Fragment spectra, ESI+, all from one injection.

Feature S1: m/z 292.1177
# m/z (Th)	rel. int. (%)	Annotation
94.029	9.48	C5H4NO+
137.060	8.91	C8H9O2+
138.055	8.97	C7H8NO2+
153.055	10.22	C8H9O3+
163.076	34.74	C10H11O2+
163.088	7.84
176.071	6.24	C10H10NO2+
186.055	22.55	C11H8NO2+
214.087	22.18	C13H12NO2+
228.103	6.91	C14H14NO2+
246.113	14.10	C14H16NO3+
256.097	34.81	C15H14NO3+
274.108	11.91	C15H16NO4+
292.119	100.00	precursor
Ion formula C15H18NO5+; adduct and structure open. Observed at 8.1 min.

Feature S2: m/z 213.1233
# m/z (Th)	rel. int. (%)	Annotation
70.066	22.46	C4H8N+
72.082	2.22	C4H10N+
86.097	12.08	C5H12N+
87.100	3.42
116.071	5.98	C5H10NO2+
135.092	22.58	C8H11N2+
149.108	7.59	C9H13N2+
151.087	2.81	C8H11N2O+
165.103	2.88	C9H13N2O+
177.103	44.29	C10H13N2O+
185.072	4.07
185.154	3.03
195.113	37.30	C10H15N2O2+
213.124	100.00	precursor
Ion formula C10H17N2O3+; adduct and structure open. Likely class: Diazines. May be an in-source fragment. Observed at 8.1 min.

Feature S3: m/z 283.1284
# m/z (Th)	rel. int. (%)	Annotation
84.045	4.47	C4H6NO+
88.040	21.15	C3H6NO2+
98.097	5.45	C6H12N+
135.092	5.16	C8H11N2+
144.102	24.41	C7H14NO2+
149.108	5.12	C9H13N2+
177.103	37.30	C10H13N2O+
195.113	100.00	C10H15N2O2+
196.116	2.89
209.129	8.98	C11H17N2O2+
227.140	5.69	C11H19N2O3+
237.124	14.14	C12H17N2O3+
255.135	4.29	C12H19N2O4+
265.156	18.03
Ion formula C13H19N2O5+; adduct and structure open. Observed at 8.1 min.

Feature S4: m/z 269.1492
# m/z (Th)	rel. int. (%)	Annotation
86.097	46.97	C5H12N+
110.061	100.00	C6H8NO+
128.071	15.76	C6H10NO2+
138.055	74.91	C7H8NO2+
140.035	18.33	C6H6NO3+
159.056	33.54
177.103	64.51	C10H13N2O+
183.114	15.76	C9H15N2O2+
187.051	42.42
191.119	47.57	C11H15N2O+
195.113	39.72	C10H15N2O2+
209.129	66.88	C11H17N2O2+
251.140	66.79	C13H19N2O3+
252.124	19.90	C13H18NO4+
Ion formula C13H21N2O4+; adduct and structure open. Observed at 8.1 min.

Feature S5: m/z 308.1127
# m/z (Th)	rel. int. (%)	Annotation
69.034	4.17	C4H5O+
70.066	3.48
81.034	17.36	C5H5O+
97.029	5.08	C5H5O2+
120.081	3.70
145.029	8.18	C9H5O2+
150.092	7.56	C9H12NO+
166.086	3.88
177.055	100.00	C10H9O3+
194.082	8.94	C10H12NO3+
262.105	5.43
262.192	4.21
290.104	6.52	C15H16NO5+
308.113	5.22	precursor
Ion formula C15H18NO6+; adduct and structure open. Observed at 8.1 min.

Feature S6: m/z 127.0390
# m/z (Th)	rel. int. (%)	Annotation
53.039	2.57	C4H5+
55.019	4.51	C3H3O+
57.034	1.12	C3H5O+
71.050	4.99	C4H7O+
81.034	5.41	C5H5O+
82.066	6.31
86.097	0.87
99.045	2.00	C5H7O2+
100.076	1.46
109.029	15.06	C6H5O2+
109.048	3.54
110.024	1.30
110.061	1.70
127.040	100.00	precursor
Ion formula C6H7O3+; adduct and structure open. Observed at 8.2 min.

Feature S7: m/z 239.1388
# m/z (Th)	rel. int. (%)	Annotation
84.045	3.74
89.060	4.61
114.092	4.40	C6H12NO+
126.055	13.38	C6H8NO2+
137.108	4.33	C8H13N2+
149.108	5.66	C9H13N2+
161.108	82.57	C10H13N2+
179.118	100.00	C10H15N2O+
193.134	6.95	C11H17N2O+
194.118	6.70	C11H16NO2+
197.129	5.73	C10H17N2O2+
221.129	61.82	C12H17N2O2+
222.113	5.32	C12H16NO3+
239.140	46.48	precursor
Ion formula C12H19N2O3+; adduct and structure open. Observed at 8.2 min.

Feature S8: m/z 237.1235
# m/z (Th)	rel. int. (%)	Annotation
120.082	2.32	C8H10N+
135.045	8.68	C8H7O2+
150.056	2.57	C8H8NO2+
159.093	2.50	C10H11N2+
163.039	2.88	C9H7O3+
177.103	40.41	C10H13N2O+
191.119	8.80	C11H15N2O+
192.066	2.39	C10H10NO3+
195.115	2.61	C10H15N2O2+
209.130	3.11	C11H17N2O2+
219.114	3.26	C12H15N2O2+
220.062	2.24
220.096	2.41
237.124	100.00	precursor
Ion formula C12H17N2O3+; adduct and structure open. Observed at 8.2 min.

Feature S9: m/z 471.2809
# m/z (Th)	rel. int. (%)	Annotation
70.066	47.51	C4H8N+
72.082	15.06	C4H10N+
86.097	83.45	C5H12N+
116.071	40.87	C5H10NO2+
178.087	5.60	C10H12NO2+
183.150	4.70	C10H19N2O+
199.108	5.16	C9H15N2O3+
213.124	15.97	C10H17N2O3+
215.140	45.63	C10H19N2O3+
227.103	8.25	C10H15N2O4+
229.155	18.41	C11H21N2O3+
243.135	100.00	C11H19N2O4+
245.113	23.46
411.157	5.94
Ion C22H39N4O7+, likely [M+H]+ of C22H38N4O7; structure open. Observed at 8.2 min.

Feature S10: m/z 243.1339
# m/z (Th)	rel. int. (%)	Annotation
70.066	21.45	C4H8N+
86.097	72.24	C5H12N+
102.056	18.02	C4H8NO2+
113.072	35.94	C5H9N2O+
130.008	19.58
141.066	100.00	C6H9N2O2+
144.102	70.73	C7H14NO2+
161.003	38.32
169.134	90.23	C9H17N2O+
185.040	17.67
197.129	63.15	C10H17N2O2+
198.092	24.09
203.050	63.58
221.061	24.31
Ion formula C11H19N2O4+; adduct and structure open. Observed at 8.2 min.

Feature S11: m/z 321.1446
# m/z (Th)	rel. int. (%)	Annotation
70.066	23.25	C4H8N+
109.029	18.10	C6H5O2+
123.045	20.65	C7H7O2+
124.040	26.34	C6H6NO2+
181.086	38.01	C10H13O3+
202.086	28.20
244.097	61.08	C14H14NO3+
257.128	19.59
262.108	100.00	C14H16NO4+
275.140	17.15	C15H19N2O3+
286.107	21.88
303.135	97.31	C16H19N2O4+
304.117	57.32
321.145	96.78	precursor
Ion formula C16H21N2O5+; adduct and structure open. Observed at 8.2 min.

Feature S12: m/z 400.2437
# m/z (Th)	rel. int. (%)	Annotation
70.066	9.69	C4H8N+
72.082	7.60	C4H10N+
86.097	9.41	C5H12N+
116.071	2.46
128.071	100.00	C6H10NO2+
130.087	2.02
132.102	2.70
140.071	2.50
144.102	9.03	C7H14NO2+
207.112	2.04
229.155	13.16	C11H21N2O3+
241.156	21.41	C12H21N2O3+
313.130	2.09
Ion C19H34N3O6+, likely [M+H]+ of C19H33N3O6; structure open. Observed at 8.3 min.

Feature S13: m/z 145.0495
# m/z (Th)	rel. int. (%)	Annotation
53.039	3.86
57.034	3.12
62.930	5.86
71.050	23.80	C4H7O+
81.034	7.72	C5H5O+
85.029	6.42	C4H5O2+
99.045	100.00	C5H7O2+
101.024	2.19
103.956	10.80
121.967	61.77
122.020	2.06
127.039	29.81	C6H7O3+
131.962	3.09
145.050	20.52	precursor
Ion formula C6H9O4+; adduct and structure open. Observed at 8.3 min.

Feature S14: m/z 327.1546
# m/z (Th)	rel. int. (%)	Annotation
70.066	12.65	C4H8N+
72.082	8.62	C4H10N+
86.097	32.60	C5H12N+
152.107	74.03	C9H14NO+
159.092	13.24	C10H11N2+
168.066	100.00	C8H10NO3+
177.103	24.97	C10H13N2O+
195.113	10.94	C10H15N2O2+
196.061	13.86	C9H10NO4+
237.125	8.21	C12H17N2O3+
253.155	16.08	C13H21N2O3+
256.142	11.07
281.151	76.62	C14H21N2O4+
327.154	92.58	precursor
Ion C15H23N2O6+, likely [M+H]+ of C15H22N2O6; structure open. Observed at 8.3 min.

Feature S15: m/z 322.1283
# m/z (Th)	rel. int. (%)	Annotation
86.097	15.58	C5H12N+
96.045	30.66	C5H6NO+
123.045	27.54	C7H7O2+
124.040	26.46	C6H6NO2+
130.087	9.75	C6H12NO2+
181.086	44.13	C10H13O3+
190.087	13.77	C11H12NO2+
202.087	35.48	C12H12NO2+
216.103	12.23	C13H14NO2+
226.087	9.57	C14H12NO2+
244.098	67.03	C14H14NO3+
262.108	100.00	C14H16NO4+
286.108	21.74	C16H16NO4+
304.119	47.01	C16H18NO5+
Ion C16H20NO6+, likely [M+H]+ of C16H19NO6; structure open. Observed at 8.3 min.

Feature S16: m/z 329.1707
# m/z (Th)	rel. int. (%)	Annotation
70.066	28.59	C4H8N+
72.082	34.72	C4H10N+
81.034	23.23	C5H5O+
86.097	46.95	C5H12N+
95.050	30.61	C6H7O+
144.102	19.16	C7H14NO2+
158.097	100.00	C11H12N+
163.076	30.22	C10H11O2+
168.102	21.08	C9H14NO2+
227.070	39.09
283.134	23.66
284.129	19.61
311.136	53.30
312.124	27.48
Ion formula C15H25N2O6+; adduct and structure open. Another ion of the same compound would help confirm this. Observed at 8.3 min.

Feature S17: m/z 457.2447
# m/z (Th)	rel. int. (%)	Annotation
70.066	100.00	C4H8N+
71.069	6.89
72.082	13.90	C4H10N+
86.097	40.36	C5H12N+
116.071	19.21	C5H10NO2+
120.081	7.42	C8H10N+
183.150	40.28	C10H19N2O+
184.153	27.78
201.124	10.69	C9H17N2O3+
211.145	14.89	C11H19N2O2+
212.148	9.52
213.124	65.77	C10H17N2O3+
217.135	12.38	C13H17N2O+
229.118	7.17	C10H17N2O4+
Ion C24H33N4O5+, likely [M+H]+ of C24H32N4O5; structure open. Likely class: Polypeptides. Observed at 8.4 min.
Candidates for C24H32N4O5 [M+H]+, with the chance of each: O=C(NC(Cc1ccccc1)C(=O)N1CCCC1C(=O)N1CCCC1C(=O)O)C1CCCN1 (in silico): 11%; NC(Cc1ccccc1)C(=O)N1CCCC1C(=O)N1CCCC1C(=O)N1CCCC1C(=O)O (in silico): 6%; other: 83%

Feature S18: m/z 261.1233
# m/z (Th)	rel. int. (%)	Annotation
70.066	25.27	C4H8N+
86.097	40.98	C5H12N+
107.050	6.27	C7H7O+
113.072	6.56	C5H9N2O+
120.081	15.11	C8H10N+
136.076	18.44	C8H10NO+
146.084	19.13	C9H10N2+•
147.092	6.34	C9H11N2+
148.061	7.32
158.061	10.16	C10H8NO+
215.119	6.29	C13H15N2O+
216.103	5.06	C13H14NO2+
243.113	6.74	C14H15N2O2+
261.125	100.00	precursor
Ion formula C14H17N2O3+; adduct and structure open. Likely class: Carboxylic acids and derivatives. Observed at 8.4 min.

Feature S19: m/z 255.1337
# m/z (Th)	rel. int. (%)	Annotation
72.082	12.04	C4H10N+
86.097	36.55	C5H12N+
135.092	13.92	C8H11N2+
138.092	13.17	C8H12NO+
142.050	11.47	C6H8NO3+
149.108	11.22	C9H13N2+
165.103	13.28	C9H13N2O+
177.103	100.00	C10H13N2O+
195.113	60.89	C10H15N2O2+
196.061	13.40	C9H10NO4+
213.124	13.50	C10H17N2O3+
237.080	11.89
237.124	70.90	C12H17N2O3+
255.136	35.57	precursor
Ion C12H19N2O4+, likely [M+H]+ of C12H18N2O4; structure open. Observed at 8.4 min.

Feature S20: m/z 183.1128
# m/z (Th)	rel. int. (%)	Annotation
70.066	2.72	C4H8N+
123.092	8.59	C7H11N2+
127.087	1.67
135.092	11.47	C8H11N2+
138.128	8.40
139.087	2.76	C7H11N2O+
155.155	3.97
165.103	66.89	C9H13N2O+
183.113	100.00	precursor
Ion formula C9H15N2O2+; adduct and structure open. Observed at 8.4 min.

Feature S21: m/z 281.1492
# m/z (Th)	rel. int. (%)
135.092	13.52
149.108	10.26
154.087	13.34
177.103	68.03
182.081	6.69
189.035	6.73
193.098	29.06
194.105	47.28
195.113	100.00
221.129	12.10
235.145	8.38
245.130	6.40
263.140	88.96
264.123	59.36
Unassigned. Observed at 8.4 min.

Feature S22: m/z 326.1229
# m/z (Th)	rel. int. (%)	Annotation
70.066	55.76	C4H8N+
72.082	28.89	C4H10N+
81.034	25.47	C5H5O+
86.097	68.60	C5H12N+
116.071	22.61	C5H10NO2+
152.107	38.78	C9H14NO+
164.071	29.06	C9H10NO2+
177.055	44.24	C10H9O3+
185.166	20.07
229.155	20.73
253.107	23.10
260.092	29.72	C14H14NO4+
272.092	100.00	C15H14NO4+
317.130	18.83
Best ion formula, uncertain: C15H20NO7+. Observed at 8.4 min.

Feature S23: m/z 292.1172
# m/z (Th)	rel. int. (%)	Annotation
163.076	11.96	C10H11O2+
180.064	13.77
186.056	11.28	C11H8NO2+
204.066	37.04	C11H10NO3+
205.073	6.16
214.087	12.34	C13H12NO2+
232.097	6.45
239.123	8.77
246.113	28.37	C14H16NO3+
248.128	10.35	C14H18NO3+
256.097	11.70
274.108	14.38	C15H16NO4+
275.139	5.73
292.120	100.00	precursor
Best ion formula, uncertain: C15H18NO5+. Observed at 8.4 min.

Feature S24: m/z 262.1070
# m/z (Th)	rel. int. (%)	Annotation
70.066	68.12	C4H8N+
86.097	4.14
95.050	7.15	C6H7O+
96.045	4.19	C5H6NO+
116.071	3.58
120.081	5.13	C8H10N+
126.055	9.72	C6H8NO2+
174.092	5.83	C11H12NO+
202.087	100.00	C12H12NO2+
203.091	3.92
216.102	13.34	C13H14NO2+
220.097	4.55	C12H14NO3+
244.097	23.58	C14H14NO3+
262.108	43.26	precursor
Ion formula C14H16NO4+; adduct and structure open. Observed at 8.4 min.

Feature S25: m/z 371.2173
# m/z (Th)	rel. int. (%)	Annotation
81.034	16.64	C5H5O+
86.097	23.03	C5H12N+
164.107	68.75	C10H14NO+
168.102	14.81	C9H14NO2+
194.118	15.23	C11H16NO2+
196.134	41.06	C11H18NO2+
210.113	39.70	C11H16NO3+
212.129	52.34	C11H18NO3+
258.134	18.13	C12H20NO5+
277.192	20.32	C16H25N2O2+
305.187	14.47	C17H25N2O3+
323.198	100.00	C17H27N2O4+
353.208	26.17	C18H29N2O5+
371.212	19.15
Ion formula C18H31N2O6+; adduct and structure open. Observed at 8.4 min.

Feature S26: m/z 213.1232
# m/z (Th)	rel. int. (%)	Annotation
61.029	2.08	C2H5O2+
70.066	9.62	C4H8N+
86.097	3.15	C5H12N+
116.071	2.54	C5H10NO2+
123.092	1.88
135.092	23.89	C8H11N2+
147.092	2.18	C9H11N2+
149.108	7.95	C9H13N2+
151.087	3.25	C8H11N2O+
165.103	3.29	C9H13N2O+
167.071	3.91	C9H11O3+
177.103	47.36	C10H13N2O+
195.113	38.45	C10H15N2O2+
213.124	100.00	precursor
Ion formula C10H17N2O3+; adduct and structure open. Likely class: Diazines. Observed at 8.5 min.

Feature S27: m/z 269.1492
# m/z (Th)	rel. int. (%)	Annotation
70.066	24.33	C4H8N+
86.097	11.64	C5H12N+
97.065	9.96	C6H9O+
139.087	38.70	C7H11N2O+
144.102	27.47	C7H14NO2+
152.107	10.47	C9H14NO+
166.123	7.79	C10H16NO+
167.082	100.00	C8H11N2O2+
191.119	9.30	C11H15N2O+
195.150	77.69	C11H19N2O+
209.129	7.40	C11H17N2O2+
223.145	48.83	C12H19N2O2+
251.140	14.03	C13H19N2O3+
269.151	63.28	precursor
Ion C13H21N2O4+, likely [M+H]+ of C13H20N2O4; structure open. Observed at 8.5 min.

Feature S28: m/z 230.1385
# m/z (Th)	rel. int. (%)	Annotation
70.066	18.66	C4H8N+
72.082	26.68	C4H10N+
86.061	15.84	C4H8NO+
86.097	19.97	C5H12N+
98.061	14.95	C5H8NO+
105.071	7.93	C8H9+
113.060	56.20	C6H9O2+
118.086	7.93	C5H12NO2+
120.081	8.07	C8H10N+
194.082	17.21
202.087	12.35
212.089	11.67
212.128	14.44	C11H18NO3+
230.139	100.00	precursor
Ion formula C11H20NO4+; adduct and structure open. Likely class: Carboxylic acids and derivatives. Observed at 8.5 min.

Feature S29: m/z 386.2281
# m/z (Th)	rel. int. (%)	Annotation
70.066	100.00	C4H8N+
72.081	26.07	C4H10N+
81.034	18.45	C5H5O+
86.097	44.62	C5H12N+
116.071	38.00	C5H10NO2+
138.116	12.16
144.102	86.63	C7H14NO2+
192.102	23.25	C11H14NO2+
193.106	22.64
215.140	21.88	C10H19N2O3+
243.172	17.26	C12H23N2O3+
275.140	20.15	C15H19N2O3+
340.121	16.95
368.154	26.04
Ion C18H32N3O6+, likely [M+H]+ of C18H31N3O6; structure open. Observed at 8.6 min.

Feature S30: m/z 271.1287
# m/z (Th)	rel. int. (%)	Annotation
70.066	33.75	C4H8N+
86.097	19.71	C5H12N+
112.076	62.94	C6H10NO+
116.071	100.00	C5H10NO2+
128.108	22.67	C7H14NO+
140.071	37.81	C7H10NO2+
144.102	34.59	C7H14NO2+
148.052	8.97
151.087	10.65	C8H11N2O+
165.055	9.14	C9H9O3+
183.081	9.22
193.098	9.94	C10H13N2O2+
211.076	10.51
243.115	9.96
Ion C12H19N2O5+, likely [M+H]+ of C12H18N2O5; structure open. Likely class: Carboxylic acids and derivatives. Observed at 8.6 min.

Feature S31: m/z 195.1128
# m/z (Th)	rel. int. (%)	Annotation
70.066	10.83	C4H8N+
98.061	2.47	C5H8NO+
113.964	1.26
135.092	4.28	C8H11N2+
136.076	1.25	C8H10NO+
147.092	1.72	C9H11N2+
149.060	1.71	C9H9O2+
149.108	4.61	C9H13N2+
150.092	1.25	C9H12NO+
159.092	1.27	C10H11N2+
177.055	3.87
177.103	13.48	C10H13N2O+
178.087	4.49	C10H12NO2+
195.113	100.00	precursor
Ion formula C10H15N2O2+; adduct and structure open. Observed at 8.6 min.

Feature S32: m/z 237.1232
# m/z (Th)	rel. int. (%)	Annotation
120.081	97.66	C8H10N+
135.092	3.49
147.092	3.44
149.108	4.28	C9H13N2+
159.092	8.90	C10H11N2+
166.087	13.42	C9H12NO2+
177.056	3.84
177.103	67.72	C10H13N2O+
192.069	4.79
192.102	42.19	C11H14NO2+
195.113	12.85	C10H15N2O2+
196.097	3.84
219.113	3.24
237.125	100.00	precursor
Ion formula C12H17N2O3+; adduct and structure open. Observed at 8.6 min.

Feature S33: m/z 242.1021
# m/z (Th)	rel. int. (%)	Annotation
81.034	10.96	C5H5O+
86.097	10.46	C5H12N+
91.055	100.00	C7H7+
128.035	19.10	C5H6NO3+
134.097	6.67	C9H12N+
150.092	17.99	C9H12NO+
152.059	6.60
181.102	19.80
187.124	7.22
196.097	31.15	C10H14NO3+
196.132	6.60
215.119	7.28
224.092	23.27	C11H14NO4+
242.104	51.22	precursor
Ion C11H16NO5+, likely [M+H]+ of C11H15NO5; structure open. Observed at 8.6 min.

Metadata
Source given for the study: cereal vinegar sediment (food)
Mass spectrometer: Q Exactive HF-X
Run details: method: positive mode, HSS T3, Q Exactive HF-X; material: cereal vinegar sediment; extract: 80% methanol
Data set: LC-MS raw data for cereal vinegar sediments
Tags: cereal vinegar sediment, LC-MS
Repository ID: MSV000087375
